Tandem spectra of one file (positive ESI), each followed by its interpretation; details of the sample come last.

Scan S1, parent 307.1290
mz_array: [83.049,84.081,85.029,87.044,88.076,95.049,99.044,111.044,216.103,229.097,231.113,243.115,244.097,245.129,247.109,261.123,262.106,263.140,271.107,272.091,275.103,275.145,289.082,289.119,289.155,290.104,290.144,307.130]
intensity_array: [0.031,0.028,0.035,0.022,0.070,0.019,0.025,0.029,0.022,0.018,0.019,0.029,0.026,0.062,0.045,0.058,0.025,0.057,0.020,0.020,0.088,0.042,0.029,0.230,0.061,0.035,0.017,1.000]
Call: The ion is C15H19N2O5+. Retention time: 2.2 min.
Fragment ions: 83.049 = C5H7O+ | 84.081 = C5H10N+ | 85.029 = C4H5O2+ | 87.044 = C4H7O2+ | 88.076 = C4H10NO+ | 95.049 = C6H7O+ | 99.044 = C5H7O2+ | 111.044 = C6H7O2+ loss of C9H12N2O3 | 216.103 = C13H14NO2+ loss of C2H5NO3 | 229.097 = C13H13N2O2+ loss of C2H6O3 | 231.113 = C13H15N2O2+ loss of C2H4O3 | 244.097 = C14H14NO3+ loss of CH5NO2 | 245.129 = C14H17N2O2+ loss of CH2O3 | 247.109 = C13H15N2O3+ loss of C2H4O2 | 261.123 = C14H17N2O3+ loss of CH2O2 | 263.140 = C14H19N2O3+ loss of CO2 | 272.091 = C15H14NO4+ loss of H2O + NH3 | 275.103 = C14H15N2O4+ loss of CH4O | 289.119 = C15H17N2O4+ loss of H2O | 307.130 = precursor

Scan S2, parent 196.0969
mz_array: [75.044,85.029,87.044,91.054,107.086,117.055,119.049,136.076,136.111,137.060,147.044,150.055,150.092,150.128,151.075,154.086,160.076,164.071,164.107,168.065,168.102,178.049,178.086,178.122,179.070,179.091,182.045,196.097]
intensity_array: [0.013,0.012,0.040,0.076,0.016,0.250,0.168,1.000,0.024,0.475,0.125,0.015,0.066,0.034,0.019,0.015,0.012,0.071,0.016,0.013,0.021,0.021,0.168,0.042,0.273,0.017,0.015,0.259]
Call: Level 3: C10H13NO3 | [M+H]+ | Tyrosine methyl ester or isomer | c1(O)ccc(CC(N)C(=O)OC)cc1. (Organic acids and derivatives > Carboxylic acids and derivatives). Retention time: 1.9 min.
Fragment ions: 91.054 = C7H7+ loss of C3H7NO3 | 119.049 = C8H7O+ loss of C2H7NO2 | 136.076 = C8H10NO+ loss of C2H4O2 | 137.060 = C8H9O2+ loss of C2H5NO | 147.044 = C9H7O2+ loss of CH7NO | 151.075 = C9H11O2+ loss of CH3NO | 179.070 = C10H11O3+ loss of NH3 | 196.097 = precursor

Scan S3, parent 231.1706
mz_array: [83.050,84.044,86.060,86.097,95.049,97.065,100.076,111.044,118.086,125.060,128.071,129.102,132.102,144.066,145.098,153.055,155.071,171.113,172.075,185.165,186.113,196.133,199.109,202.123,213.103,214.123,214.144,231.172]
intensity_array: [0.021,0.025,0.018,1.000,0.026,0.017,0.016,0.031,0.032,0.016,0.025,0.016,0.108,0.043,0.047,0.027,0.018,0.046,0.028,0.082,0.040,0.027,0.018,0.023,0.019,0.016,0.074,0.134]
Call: C11H23N2O3+; most likely C11H22N2O3 as [M+H]+. No structure assigned. Retention time: 2.2 min.
Fragment ions: 86.097 = C5H12N+ loss of C6H11NO3 | 132.102 = C6H14NO2+ loss of C5H9NO | 144.066 = C6H10NO3+ loss of C5H13N | 145.098 = C6H13N2O2+ loss of C5H10O | 171.113 = C8H15N2O2+ loss of C3H8O | 185.165 = C10H21N2O+ loss of CH2O2 | 186.113 = C9H16NO3+ loss of C2H7N | 214.144 = C11H20NO3+ loss of NH3 | 231.172 = precursor

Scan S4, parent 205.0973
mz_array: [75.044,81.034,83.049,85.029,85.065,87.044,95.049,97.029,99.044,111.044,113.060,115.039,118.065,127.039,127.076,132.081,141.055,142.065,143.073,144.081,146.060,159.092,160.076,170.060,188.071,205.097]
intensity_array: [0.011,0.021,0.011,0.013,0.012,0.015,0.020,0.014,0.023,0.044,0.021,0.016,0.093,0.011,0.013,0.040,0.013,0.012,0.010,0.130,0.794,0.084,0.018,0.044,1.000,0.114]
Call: Neutral formula C11H12N2O2 ([M+H]+); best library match Tryptophan, SMILES NC(Cc1c[nH]c2ccccc12)C(=O)O. The isomer O=C(O)CNCc1c[nH]c2ccccc12 fits about as well. Retention time: 2.1 min.
Fragment ions: 118.065 = C8H8N+ loss of C3H5NO2 | 132.081 = C9H10N+ loss of C2H3NO2 | 142.065 = C10H8N+ loss of CH5NO2 | 144.081 = C10H10N+ loss of CH3NO2 | 146.060 = C9H8NO+ loss of C2H5NO | 159.092 = C10H11N2+ loss of CH2O2 | 160.076 = C10H10NO+ loss of CH3NO | 170.060 = C11H8NO+ loss of H2O + NH3 | 188.071 = C11H10NO2+ loss of NH3 | 205.097 = precursor

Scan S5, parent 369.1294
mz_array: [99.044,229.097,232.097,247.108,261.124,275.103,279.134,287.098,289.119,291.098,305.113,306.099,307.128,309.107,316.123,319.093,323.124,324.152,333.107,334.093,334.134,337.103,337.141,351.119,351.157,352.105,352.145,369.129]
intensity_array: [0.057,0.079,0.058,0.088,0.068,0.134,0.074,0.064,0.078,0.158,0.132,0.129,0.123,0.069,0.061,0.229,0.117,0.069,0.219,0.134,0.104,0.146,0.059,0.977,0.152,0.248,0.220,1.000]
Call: The ion is C16H21N2O8+. Retention time: 2.1 min.
Fragment ions: 99.044 = C5H7O2+ | 229.097 = C13H13N2O2+ loss of C3H8O6 | 232.097 = C13H14NO3+ loss of C3H7NO5 | 247.108 = C13H15N2O3+ loss of C3H6O5 | 261.124 = C14H17N2O3+ loss of C2H4O5 | 275.103 = C14H15N2O4+ loss of C2H6O4 | 279.134 = C14H19N2O4+ loss of C2H2O4 | 289.119 = C15H17N2O4+ loss of CH4O4 | 291.098 = C14H15N2O5+ loss of C2H6O3 | 305.113 = C15H17N2O5+ loss of CH2O2 + H2O | 307.128 = C15H19N2O5+ loss of CH2O3 | 319.093 = C15H15N2O6+ loss of CH6O2 | 323.124 = C15H19N2O6+ loss of CH2O2 | 334.093 = C16H16NO7+ loss of H2O + NH3 | 337.103 = C15H17N2O7+ loss of CH4O | 351.119 = C16H19N2O7+ loss of H2O | 369.129 = precursor

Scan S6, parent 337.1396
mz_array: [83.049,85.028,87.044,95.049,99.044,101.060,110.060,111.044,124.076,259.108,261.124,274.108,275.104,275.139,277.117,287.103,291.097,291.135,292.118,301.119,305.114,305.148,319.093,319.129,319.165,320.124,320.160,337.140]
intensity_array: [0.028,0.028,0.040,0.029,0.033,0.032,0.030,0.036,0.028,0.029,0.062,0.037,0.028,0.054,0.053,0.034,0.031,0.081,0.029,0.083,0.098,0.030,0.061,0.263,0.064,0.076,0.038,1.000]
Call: The ion is C16H21N2O6+. Retention time: 2.0 min.
Fragment ions: 83.049 = C5H7O+ | 85.028 = C4H5O2+ | 87.044 = C4H7O2+ | 95.049 = C6H7O+ | 99.044 = C5H7O2+ | 101.060 = C5H9O2+ | 110.060 = C6H8NO+ | 111.044 = C6H7O2+ | 124.076 = C7H10NO+ | 259.108 = C14H15N2O3+ loss of C2H6O3 | 261.124 = C14H17N2O3+ loss of C2H4O3 | 274.108 = C15H16NO4+ loss of CH5NO2 | 275.139 = C15H19N2O3+ loss of CH2O3 | 287.103 = C15H15N2O4+ loss of CH6O2 | 291.135 = C15H19N2O4+ loss of CH2O2 | 292.118 = C15H18NO5+ loss of CH3NO | 301.119 = C16H17N2O4+ loss of 2 H2O | 305.114 = C15H17N2O5+ loss of CH4O | 319.129 = C16H19N2O5+ loss of H2O | 337.140 = precursor

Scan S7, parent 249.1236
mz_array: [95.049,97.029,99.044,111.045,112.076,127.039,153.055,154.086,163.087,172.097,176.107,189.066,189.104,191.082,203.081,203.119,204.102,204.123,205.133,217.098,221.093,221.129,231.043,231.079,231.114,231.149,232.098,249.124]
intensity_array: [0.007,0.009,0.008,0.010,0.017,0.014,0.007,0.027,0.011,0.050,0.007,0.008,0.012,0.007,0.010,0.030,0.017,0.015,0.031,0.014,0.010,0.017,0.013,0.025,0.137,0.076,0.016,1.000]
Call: The ion is C13H17N2O3+. Retention time: 2.0 min.
Fragment ions: 95.049 = C6H7O+ loss of C7H10N2O2 | 97.029 = C5H5O2+ loss of C8H12N2O | 99.044 = C5H7O2+ loss of C8H10N2O | 111.045 = C6H7O2+ loss of C7H10N2O | 112.076 = C6H10NO+ loss of C7H7NO2 | 127.039 = C6H7O3+ loss of C7H10N2 | 153.055 = C8H9O3+ loss of C5H8N2 | 154.086 = C8H12NO2+ loss of C5H5NO | 163.087 = C9H11N2O+ loss of C4H6O2 | 172.097 = C8H14NO3+ loss of C5H3N | 176.107 = C11H14NO+ loss of C2H3NO2 | 189.066 = C10H9N2O2+ loss of C3H8O | 191.082 = C10H11N2O2+ loss of C3H6O | 203.081 = C11H11N2O2+ loss of C2H6O | 203.119 = C12H15N2O+ loss of CH2O2 | 204.102 = C12H14NO2+ loss of CH3NO | 205.133 = C12H17N2O+ loss of CO2 | 217.098 = C12H13N2O2+ loss of CH4O | 221.093 = C11H13N2O3+ loss of C2H4 | 221.129 = C12H17N2O2+ loss of CO | 231.114 = C13H15N2O2+ loss of H2O | 232.098 = C13H14NO3+ loss of NH3 | 249.124 = precursor

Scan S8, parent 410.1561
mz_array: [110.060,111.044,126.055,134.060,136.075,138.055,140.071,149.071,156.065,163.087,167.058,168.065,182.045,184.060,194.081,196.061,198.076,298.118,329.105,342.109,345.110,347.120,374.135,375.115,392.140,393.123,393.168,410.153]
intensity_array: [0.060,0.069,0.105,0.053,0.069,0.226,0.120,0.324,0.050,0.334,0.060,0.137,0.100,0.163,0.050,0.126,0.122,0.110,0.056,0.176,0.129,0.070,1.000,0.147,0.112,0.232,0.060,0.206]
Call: Tentative composition C18H24N3O8+. Retention time: 2.1 min.
Fragment ions: 110.060 = C6H8NO+ | 111.044 = C6H7O2+ | 126.055 = C6H8NO2+ | 134.060 = C8H8NO+ | 136.075 = C8H10NO+ | 138.055 = C7H8NO2+ | 140.071 = C7H10NO2+ | 149.071 = C8H9N2O+ | 156.065 = C7H10NO3+ | 163.087 = C9H11N2O+ | 168.065 = C8H10NO3+ | 182.045 = C8H8NO4+ | 184.060 = C8H10NO4+ | 194.081 = C10H12NO3+ | 196.061 = C9H10NO4+ | 198.076 = C9H12NO4+ | 298.118 = C16H16N3O3+ loss of C2H8O5 | 342.109 = C17H16N3O5+ loss of CH8O3 | 374.135 = C18H20N3O6+ loss of 2 H2O | 410.153 = precursor

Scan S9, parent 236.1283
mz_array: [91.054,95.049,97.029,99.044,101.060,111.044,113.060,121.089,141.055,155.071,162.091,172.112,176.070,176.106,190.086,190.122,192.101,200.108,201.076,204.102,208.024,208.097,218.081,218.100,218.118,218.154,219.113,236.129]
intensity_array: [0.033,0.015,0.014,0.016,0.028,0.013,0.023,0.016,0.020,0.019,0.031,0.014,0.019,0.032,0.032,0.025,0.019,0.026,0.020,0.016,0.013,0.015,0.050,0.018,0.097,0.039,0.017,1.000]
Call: The ion is C13H18NO3+. Retention time: 1.9 min.
Fragment ions: 91.054 = C7H7+ loss of C6H11NO3 | 95.049 = C6H7O+ loss of C7H11NO2 | 97.029 = C5H5O2+ loss of C8H13NO | 99.044 = C5H7O2+ loss of C8H11NO | 101.060 = C5H9O2+ loss of C8H9NO | 111.044 = C6H7O2+ loss of C7H11NO | 113.060 = C6H9O2+ loss of C7H9NO | 121.089 = C8H11N+• | 141.055 = C7H9O3+ loss of C6H9N | 155.071 = C8H11O3+ loss of C5H7N | 162.091 = C10H12NO+ loss of C3H6O2 | 172.112 = C12H14N+ loss of CH2O2 + H2O | 190.086 = C11H12NO2+ loss of C2H6O | 190.122 = C12H16NO+ loss of CH2O2 | 192.101 = C11H14NO2+ loss of C2H4O | 200.108 = C13H14NO+ loss of 2 H2O | 204.102 = C12H14NO2+ loss of CH4O | 208.097 = C11H14NO3+ loss of C2H4 | 218.118 = C13H16NO2+ loss of H2O | 236.129 = precursor

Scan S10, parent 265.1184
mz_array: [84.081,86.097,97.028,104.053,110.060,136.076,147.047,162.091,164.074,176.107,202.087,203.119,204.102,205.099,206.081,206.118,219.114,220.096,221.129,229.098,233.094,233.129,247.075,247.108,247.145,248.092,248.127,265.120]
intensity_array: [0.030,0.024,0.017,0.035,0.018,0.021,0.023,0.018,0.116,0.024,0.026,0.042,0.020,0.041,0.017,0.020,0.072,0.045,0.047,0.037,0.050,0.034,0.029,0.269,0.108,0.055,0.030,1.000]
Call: The ion is C13H17N2O4+. Retention time: 2.1 min.
Fragment ions: 84.081 = C5H10N+ loss of C8H7NO4 | 86.097 = C5H12N+ loss of C8H5NO4 | 97.028 = C5H5O2+ loss of C8H12N2O2 | 110.060 = C6H8NO+ loss of C7H9NO3 | 136.076 = C8H10NO+ loss of C5H7NO3 | 162.091 = C10H12NO+ loss of C3H5NO3 | 176.107 = C11H14NO+ loss of C2H3NO3 | 202.087 = C12H12NO2+ loss of CH5NO2 | 203.119 = C12H15N2O+ loss of CH2O3 | 204.102 = C12H14NO2+ loss of CH3NO2 | 206.081 = C11H12NO3+ loss of C2H5NO | 206.118 = C12H16NO2+ loss of CHNO2 | 219.114 = C12H15N2O2+ loss of CH2O2 | 220.096 = C12H14NO3+ loss of CH3NO | 221.129 = C12H17N2O2+ loss of CO2 | 229.098 = C13H13N2O2+ loss of 2 H2O | 247.108 = C13H15N2O3+ loss of H2O | 248.092 = C13H14NO4+ loss of NH3 | 265.120 = precursor

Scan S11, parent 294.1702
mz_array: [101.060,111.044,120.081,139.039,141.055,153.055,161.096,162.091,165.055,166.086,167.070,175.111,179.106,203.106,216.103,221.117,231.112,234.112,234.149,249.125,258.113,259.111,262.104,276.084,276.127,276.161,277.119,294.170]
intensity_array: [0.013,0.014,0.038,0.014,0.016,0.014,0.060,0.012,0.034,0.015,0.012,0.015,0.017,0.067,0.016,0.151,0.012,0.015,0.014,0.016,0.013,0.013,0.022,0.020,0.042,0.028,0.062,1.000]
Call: The ion is C16H24NO4+. Retention time: 2.2 min.
Fragment ions: 101.060 = C5H9O2+ loss of C11H15NO2 | 111.044 = C6H7O2+ loss of C10H17NO2 | 120.081 = C8H10N+ loss of C8H14O4 | 139.039 = C7H7O3+ loss of C9H17NO | 141.055 = C7H9O3+ loss of C9H15NO | 153.055 = C8H9O3+ loss of C8H15NO | 161.096 = C11H13O+ loss of C5H11NO3 | 162.091 = C10H12NO+ loss of C6H12O3 | 165.055 = C9H9O3+ loss of C7H15NO | 166.086 = C9H12NO2+ loss of C7H12O2 | 167.070 = C9H11O3+ loss of C7H13NO | 175.111 = C12H15O+ loss of C4H9NO3 | 179.106 = C11H15O2+ loss of C5H9NO2 | 203.106 = C13H15O2+ loss of C3H9NO2 | 216.103 = C13H14NO2+ loss of C3H10O2 | 221.117 = C13H17O3+ loss of C3H7NO | 234.112 = C13H16NO3+ loss of C3H8O | 234.149 = C14H20NO2+ loss of C2H4O2 | 276.161 = C16H22NO3+ loss of H2O | 294.170 = precursor

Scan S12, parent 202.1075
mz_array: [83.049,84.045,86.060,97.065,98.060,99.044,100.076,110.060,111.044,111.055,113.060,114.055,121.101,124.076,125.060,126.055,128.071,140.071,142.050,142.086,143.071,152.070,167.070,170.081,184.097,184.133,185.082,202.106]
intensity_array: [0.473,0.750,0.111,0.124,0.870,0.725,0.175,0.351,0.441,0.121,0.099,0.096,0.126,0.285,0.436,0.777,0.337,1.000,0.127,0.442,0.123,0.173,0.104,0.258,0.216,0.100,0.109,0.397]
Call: The ion is C9H16NO4+. Retention time: 1.9 min.
Fragment ions: 83.049 = C5H7O+ loss of C4H9NO3 | 84.045 = C4H6NO+ loss of C5H10O3 | 86.060 = C4H8NO+ loss of C5H8O3 | 97.065 = C6H9O+ loss of C3H7NO3 | 98.060 = C5H8NO+ loss of C4H8O3 | 99.044 = C5H7O2+ loss of C4H9NO2 | 100.076 = C5H10NO+ loss of C4H6O3 | 110.060 = C6H8NO+ loss of C3H8O3 | 111.044 = C6H7O2+ loss of C3H9NO2 | 113.060 = C6H9O2+ loss of C3H7NO2 | 114.055 = C5H8NO2+ loss of C4H8O2 | 124.076 = C7H10NO+ loss of C2H6O3 | 125.060 = C7H9O2+ loss of C2H7NO2 | 126.055 = C6H8NO2+ loss of C3H8O2 | 128.071 = C6H10NO2+ loss of C3H6O2 | 140.071 = C7H10NO2+ loss of C2H6O2 | 142.050 = C6H8NO3+ loss of C3H8O | 142.086 = C7H12NO2+ loss of C2H4O2 | 143.071 = C7H11O3+ loss of C2H5NO | 152.070 = C8H10NO2+ loss of CH6O2 | 167.070 = C9H11O3+ loss of H2O + NH3 | 170.081 = C8H12NO3+ loss of CH4O | 184.097 = C9H14NO3+ loss of H2O | 202.106 = precursor

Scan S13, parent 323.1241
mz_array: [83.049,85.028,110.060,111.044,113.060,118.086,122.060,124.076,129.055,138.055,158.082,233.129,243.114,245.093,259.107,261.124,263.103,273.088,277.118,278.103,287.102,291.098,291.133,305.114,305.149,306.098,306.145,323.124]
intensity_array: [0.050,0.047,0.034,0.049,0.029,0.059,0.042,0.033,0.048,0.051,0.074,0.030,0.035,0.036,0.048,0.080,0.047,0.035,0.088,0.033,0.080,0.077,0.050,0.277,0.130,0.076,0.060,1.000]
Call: The ion is C15H19N2O6+. Retention time: 2.0 min.
Fragment ions: 83.049 = C5H7O+ | 85.028 = C4H5O2+ | 110.060 = C6H8NO+ | 111.044 = C6H7O2+ | 113.060 = C6H9O2+ | 118.086 = C5H12NO2+ | 122.060 = C7H8NO+ | 124.076 = C7H10NO+ loss of C8H9NO5 | 129.055 = C6H9O3+ loss of C9H10N2O3 | 138.055 = C7H8NO2+ loss of C8H11NO4 | 158.082 = C7H12NO3+ loss of C8H7NO3 | 233.129 = C13H17N2O2+ loss of C2H2O4 | 243.114 = C14H15N2O2+ loss of CH4O4 | 245.093 = C13H13N2O3+ loss of C2H6O3 | 261.124 = C14H17N2O3+ loss of CH2O3 | 263.103 = C13H15N2O4+ loss of C2H4O2 | 273.088 = C14H13N2O4+ loss of CH6O2 | 277.118 = C14H17N2O4+ loss of CH2O2 | 278.103 = C14H16NO5+ loss of CH3NO | 287.102 = C15H15N2O4+ loss of 2 H2O | 291.098 = C14H15N2O5+ loss of CH4O | 305.114 = C15H17N2O5+ loss of H2O | 306.098 = C15H16NO6+ loss of NH3 | 323.124 = precursor

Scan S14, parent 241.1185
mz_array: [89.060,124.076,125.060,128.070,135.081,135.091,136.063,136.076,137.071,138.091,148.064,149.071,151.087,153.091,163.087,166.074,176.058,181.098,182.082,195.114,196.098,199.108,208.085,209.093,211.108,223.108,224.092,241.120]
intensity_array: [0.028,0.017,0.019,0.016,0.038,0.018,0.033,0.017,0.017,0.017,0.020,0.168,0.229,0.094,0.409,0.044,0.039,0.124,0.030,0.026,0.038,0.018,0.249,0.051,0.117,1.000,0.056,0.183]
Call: C11H17N2O4+; most likely C11H16N2O4 as [M+H]+. No structure assigned. Class: Benzene and substituted derivatives. Retention time: 2.2 min.
Fragment ions: 149.071 = C8H9N2O+ loss of C3H8O3 | 151.087 = C8H11N2O+ loss of C3H6O3 | 153.091 = C9H13O2+ loss of C2H4N2O2 | 163.087 = C9H11N2O+ loss of C2H6O3 | 181.098 = C9H13N2O2+ loss of C2H4O2 | 208.085 = C10H12N2O3+• | 209.093 = C10H13N2O3+ loss of CH4O | 211.108 = C10H15N2O3+ loss of CH2O | 223.108 = C11H15N2O3+ loss of H2O | 224.092 = C11H14NO4+ loss of NH3 | 241.120 = precursor

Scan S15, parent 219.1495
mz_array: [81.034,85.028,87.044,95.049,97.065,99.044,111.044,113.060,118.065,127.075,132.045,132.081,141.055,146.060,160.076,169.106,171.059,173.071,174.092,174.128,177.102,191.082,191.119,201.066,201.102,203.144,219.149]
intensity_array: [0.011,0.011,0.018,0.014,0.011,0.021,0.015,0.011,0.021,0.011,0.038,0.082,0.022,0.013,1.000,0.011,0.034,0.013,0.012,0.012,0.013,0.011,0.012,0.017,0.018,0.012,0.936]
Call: The ion is C13H19N2O+. Retention time: 2.0 min.
Fragment ions: 132.081 = C9H10N+ loss of C4H9NO | 160.076 = C10H10NO+ loss of C3H9N | 219.149 = precursor
Possible structures (probability): 0.18 Cinobufotenine, C[N+](C)(C)CCc1c[nH]c2ccc(O)cc12 as [M]+ | 0.03 N-despropyl ropinirole, CCCNCCc1cccc2c1CC(=O)N2 as [M+H]+ | 0.79 none of these

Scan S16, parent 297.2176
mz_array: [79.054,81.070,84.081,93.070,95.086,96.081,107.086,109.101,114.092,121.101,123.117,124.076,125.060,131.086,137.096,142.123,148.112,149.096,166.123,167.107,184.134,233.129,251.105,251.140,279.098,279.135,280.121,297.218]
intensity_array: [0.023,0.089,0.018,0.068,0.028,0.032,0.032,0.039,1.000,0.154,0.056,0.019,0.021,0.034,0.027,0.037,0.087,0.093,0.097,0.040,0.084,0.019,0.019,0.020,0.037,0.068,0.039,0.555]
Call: Ion C16H29N2O3+; neutral C16H28N2O3, RDBE 4; structure open. Retention time: 2.1 min.
Fragment ions: 81.070 = C6H9+ | 93.070 = C7H9+ | 114.092 = C6H12NO+ loss of C10H17NO2 | 121.101 = C9H13+ loss of C7H16N2O3 | 123.117 = C9H15+ loss of C7H14N2O3 | 148.112 = C10H14N+ loss of C6H15NO3 | 149.096 = C10H13O+ loss of C6H16N2O2 | 166.123 = C10H16NO+ loss of C6H13NO2 | 184.134 = C10H18NO2+ loss of C6H11NO | 297.218 = precursor

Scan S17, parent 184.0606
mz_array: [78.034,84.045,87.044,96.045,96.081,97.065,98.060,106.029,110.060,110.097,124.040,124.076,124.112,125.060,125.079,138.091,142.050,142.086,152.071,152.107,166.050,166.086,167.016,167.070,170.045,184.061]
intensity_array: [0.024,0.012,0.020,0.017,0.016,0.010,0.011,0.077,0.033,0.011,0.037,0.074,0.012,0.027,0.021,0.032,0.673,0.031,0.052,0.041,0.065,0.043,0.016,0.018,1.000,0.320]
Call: The ion is C8H10NO4+. Retention time: 2.0 min.
Fragment ions: 106.029 = C6H4NO+ loss of C2H6O3 | 142.050 = C6H8NO3+ loss of C2H2O | 166.050 = C8H8NO3+ loss of H2O | 170.045 = C7H8NO4+ loss of CH2 | 184.061 = precursor

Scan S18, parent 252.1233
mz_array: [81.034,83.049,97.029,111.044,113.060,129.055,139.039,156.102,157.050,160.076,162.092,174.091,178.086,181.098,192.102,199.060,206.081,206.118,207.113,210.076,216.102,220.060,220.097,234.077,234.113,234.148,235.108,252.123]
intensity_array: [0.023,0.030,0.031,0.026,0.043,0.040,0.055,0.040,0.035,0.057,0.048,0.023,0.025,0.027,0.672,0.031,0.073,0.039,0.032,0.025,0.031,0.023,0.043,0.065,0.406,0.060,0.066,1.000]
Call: The ion is C13H18NO4+. Retention time: 2.1 min.
Fragment ions: 83.049 = C5H7O+ loss of C8H11NO3 | 97.029 = C5H5O2+ loss of C8H13NO2 | 113.060 = C6H9O2+ loss of C7H9NO2 | 129.055 = C6H9O3+ loss of C7H9NO | 139.039 = C7H7O3+ loss of C6H11NO | 156.102 = C8H14NO2+ loss of C5H4O2 | 157.050 = C7H9O4+ loss of C6H9N | 160.076 = C10H10NO+ loss of C3H8O3 | 162.092 = C10H12NO+ loss of C3H6O3 | 192.102 = C11H14NO2+ loss of C2H4O2 | 206.081 = C11H12NO3+ loss of C2H6O | 206.118 = C12H16NO2+ loss of CH2O2 | 216.102 = C13H14NO2+ loss of 2 H2O | 220.097 = C12H14NO3+ loss of CH4O | 234.113 = C13H16NO3+ loss of H2O | 252.123 = precursor

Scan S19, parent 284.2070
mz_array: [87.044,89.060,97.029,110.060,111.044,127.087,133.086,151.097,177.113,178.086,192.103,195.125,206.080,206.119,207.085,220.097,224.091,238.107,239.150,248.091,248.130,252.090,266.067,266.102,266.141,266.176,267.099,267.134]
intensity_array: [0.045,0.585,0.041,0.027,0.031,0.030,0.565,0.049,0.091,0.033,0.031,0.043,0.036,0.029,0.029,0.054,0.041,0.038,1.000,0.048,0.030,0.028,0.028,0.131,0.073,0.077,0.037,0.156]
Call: C12H30NO6+; most likely C12H26O6 as [M+NH4]+. No structure assigned. Retention time: 2.1 min.
Fragment ions: 87.044 = C4H7O2+ loss of C8H23NO4 | 89.060 = C4H9O2+ loss of C8H21NO4 | 97.029 = C5H5O2+ loss of C7H25NO4 | 133.086 = C6H13O3+ loss of C6H17NO3 | 151.097 = C6H15O4+ loss of C6H15NO2 | 239.150 = C10H23O6+ loss of C2H7N
Possible structures for C12H26O6 [M+NH4]+ (probability): 0.41 3,6,9,12,15-Pentaoxaheptadecan-1-ol, CCOCCOCCOCCOCCOCCO | 0.59 none of these

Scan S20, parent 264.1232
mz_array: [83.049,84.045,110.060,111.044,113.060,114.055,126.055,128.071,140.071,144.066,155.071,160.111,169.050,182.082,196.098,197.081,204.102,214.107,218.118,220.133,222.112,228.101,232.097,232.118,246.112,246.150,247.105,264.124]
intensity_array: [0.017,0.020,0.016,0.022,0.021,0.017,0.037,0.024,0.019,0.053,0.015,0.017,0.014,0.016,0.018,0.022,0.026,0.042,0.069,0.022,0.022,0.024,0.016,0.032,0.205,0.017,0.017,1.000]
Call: The ion is C14H18NO4+. Retention time: 1.9 min.
Fragment ions: 83.049 = C5H7O+ loss of C9H11NO3 | 84.045 = C4H6NO+ loss of C10H12O3 | 110.060 = C6H8NO+ loss of C8H10O3 | 111.044 = C6H7O2+ loss of C8H11NO2 | 113.060 = C6H9O2+ loss of C8H9NO2 | 114.055 = C5H8NO2+ loss of C9H10O2 | 126.055 = C6H8NO2+ loss of C8H10O2 | 128.071 = C6H10NO2+ loss of C8H8O2 | 140.071 = C7H10NO2+ loss of C7H8O2 | 144.066 = C6H10NO3+ loss of C8H8O | 155.071 = C8H11O3+ loss of C6H7NO | 169.050 = C8H9O4+ loss of C6H9N | 182.082 = C9H12NO3+ loss of C5H6O | 196.098 = C10H14NO3+ loss of C4H4O | 197.081 = C10H13O4+ loss of C4H5N | 204.102 = C12H14NO2+ loss of C2H4O2 | 214.107 = C10H16NO4+ loss of C4H2 | 218.118 = C13H16NO2+ loss of CH2O2 | 220.133 = C13H18NO2+ loss of CO2 | 222.112 = C12H16NO3+ loss of C2H2O | 232.097 = C13H14NO3+ loss of CH4O | 246.112 = C14H16NO3+ loss of H2O | 264.124 = precursor

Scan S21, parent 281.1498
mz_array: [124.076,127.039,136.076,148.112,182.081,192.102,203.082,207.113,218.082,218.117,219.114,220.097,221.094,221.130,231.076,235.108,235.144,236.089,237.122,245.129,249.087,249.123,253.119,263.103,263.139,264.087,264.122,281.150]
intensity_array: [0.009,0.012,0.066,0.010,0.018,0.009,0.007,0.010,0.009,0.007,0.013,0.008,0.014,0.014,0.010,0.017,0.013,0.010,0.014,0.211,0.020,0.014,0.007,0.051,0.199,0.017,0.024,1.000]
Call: The ion is C14H21N2O4+. Retention time: 1.9 min.
Fragment ions: 124.076 = C7H10NO+ loss of C7H11NO3 | 127.039 = C6H7O3+ loss of C8H14N2O | 136.076 = C8H10NO+ loss of C6H11NO3 | 148.112 = C10H14N+ loss of C4H7NO4 | 182.081 = C9H12NO3+ loss of C5H9NO | 192.102 = C11H14NO2+ loss of C3H7NO2 | 207.113 = C11H15N2O2+ loss of C3H6O2 | 218.082 = C12H12NO3+ loss of C2H9NO | 221.130 = C12H17N2O2+ loss of C2H4O2 | 235.108 = C12H15N2O3+ loss of C2H6O | 235.144 = C13H19N2O2+ loss of CH2O2 | 245.129 = C14H17N2O2+ loss of 2 H2O | 249.123 = C13H17N2O3+ loss of CH4O | 263.139 = C14H19N2O3+ loss of H2O | 281.150 = precursor

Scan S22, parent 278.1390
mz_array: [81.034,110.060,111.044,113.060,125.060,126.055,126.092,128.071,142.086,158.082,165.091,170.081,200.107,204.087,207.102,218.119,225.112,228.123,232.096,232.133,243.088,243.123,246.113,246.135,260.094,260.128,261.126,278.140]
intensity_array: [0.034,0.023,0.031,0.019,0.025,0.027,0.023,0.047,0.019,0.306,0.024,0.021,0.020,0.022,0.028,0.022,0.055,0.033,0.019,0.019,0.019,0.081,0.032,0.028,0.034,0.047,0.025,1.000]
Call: The ion is C15H20NO4+. Retention time: 2.0 min.
Fragment ions: 81.034 = C5H5O+ loss of C10H15NO3 | 110.060 = C6H8NO+ loss of C9H12O3 | 111.044 = C6H7O2+ loss of C9H13NO2 | 113.060 = C6H9O2+ loss of C9H11NO2 | 125.060 = C7H9O2+ loss of C8H11NO2 | 126.055 = C6H8NO2+ loss of C9H12O2 | 126.092 = C7H12NO+ loss of C8H8O3 | 128.071 = C6H10NO2+ loss of C9H10O2 | 142.086 = C7H12NO2+ loss of C8H8O2 | 158.082 = C7H12NO3+ loss of C8H8O | 165.091 = C10H13O2+ loss of C5H7NO2 | 170.081 = C8H12NO3+ loss of C7H8O | 200.107 = C13H14NO+ loss of C2H6O3 | 207.102 = C12H15O3+ loss of C3H5NO | 225.112 = C12H17O4+ loss of C3H3N | 228.123 = C11H18NO4+ loss of C4H2 | 232.096 = C13H14NO3+ loss of C2H6O | 232.133 = C14H18NO2+ loss of CH2O2 | 246.113 = C14H16NO3+ loss of CH4O | 260.128 = C15H18NO3+ loss of H2O | 278.140 = precursor

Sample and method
Source given for the study: Ocean Environmental Samples
MS platform: Q Exactive
Method: Q Exactive LC-MS
Data set: 220420 PlumesBlooms EnvMetabOrbi
Accession: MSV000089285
